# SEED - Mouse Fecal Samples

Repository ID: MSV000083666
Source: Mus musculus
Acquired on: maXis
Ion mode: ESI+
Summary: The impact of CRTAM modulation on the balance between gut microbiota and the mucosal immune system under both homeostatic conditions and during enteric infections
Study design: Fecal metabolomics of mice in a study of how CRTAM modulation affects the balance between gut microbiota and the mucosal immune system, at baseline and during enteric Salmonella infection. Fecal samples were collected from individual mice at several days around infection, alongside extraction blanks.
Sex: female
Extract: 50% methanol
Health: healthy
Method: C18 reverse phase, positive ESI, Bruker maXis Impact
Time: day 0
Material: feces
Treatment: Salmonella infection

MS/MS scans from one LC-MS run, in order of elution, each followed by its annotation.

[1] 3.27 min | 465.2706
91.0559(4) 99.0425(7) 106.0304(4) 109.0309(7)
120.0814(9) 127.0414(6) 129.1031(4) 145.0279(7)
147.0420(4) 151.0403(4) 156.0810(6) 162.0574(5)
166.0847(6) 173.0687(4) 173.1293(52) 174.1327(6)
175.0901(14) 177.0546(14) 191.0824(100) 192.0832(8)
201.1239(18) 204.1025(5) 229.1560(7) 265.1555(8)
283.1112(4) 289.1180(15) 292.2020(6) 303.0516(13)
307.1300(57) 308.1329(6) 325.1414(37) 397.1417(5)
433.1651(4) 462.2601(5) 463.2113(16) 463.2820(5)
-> Ion C23H37N4O6+, likely [M+H]+ of C23H36N4O6; structure open.
Peak assignments: 91.0559: C7H7+; 106.0304: C6H4NO+; 120.0814: C8H10N+; 129.1031: C6H13N2O+; 147.0420: C4H7N2O4+; 151.0403: C8H7O3+; 156.0810: C11H10N+; 173.0687: C5H9N4O3+; 173.1293: C8H17N2O2+; 191.0824: C10H11N2O2+; 201.1239: C9H17N2O3+; 204.1025: C12H14NO2+; 229.1560: C11H21N2O3+; 265.1555: C14H21N2O3+; 292.2020: C16H26N3O2+; 307.1300: C15H19N2O5+; 325.1414: C15H21N2O6+

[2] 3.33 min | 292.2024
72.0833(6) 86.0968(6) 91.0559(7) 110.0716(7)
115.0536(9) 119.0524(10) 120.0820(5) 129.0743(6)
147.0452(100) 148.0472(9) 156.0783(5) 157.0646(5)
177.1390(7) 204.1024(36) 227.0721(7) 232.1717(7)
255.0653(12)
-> Ion C16H26N3O2+, likely [M+H]+ of C16H25N3O2; structure open.
Structure candidates for C16H25N3O2 [M+H]+, most likely first: p-Coumaroyl spermidine, NCCCNCCCCNC(=O)C=Cc1ccc(O)cc1 0.18; NCCCCNCCCNC(=O)C=Cc1ccc(O)cc1 (in silico) 0.16; not listed 0.66
Peak assignments: 86.0968: C5H12N+; 91.0559: C7H7+; 110.0716: C5H8N3+; 120.0820: C8H10N+; 147.0452: C9H7O2+; 156.0783: C6H10N3O2+; 177.1390: C11H17N2+; 204.1024: C12H14NO2+; 232.1717: C15H22NO+

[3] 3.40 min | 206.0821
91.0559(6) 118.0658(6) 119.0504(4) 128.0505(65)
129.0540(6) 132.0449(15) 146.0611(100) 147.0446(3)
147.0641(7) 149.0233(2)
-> Ion C11H12NO3+, likely [M+H]+ of C11H11NO3; structure open.
Peak assignments: 91.0559: C7H7+; 118.0658: C8H8N+; 128.0505: C9H6N+; 132.0449: C8H6NO+; 146.0611: C9H8NO+
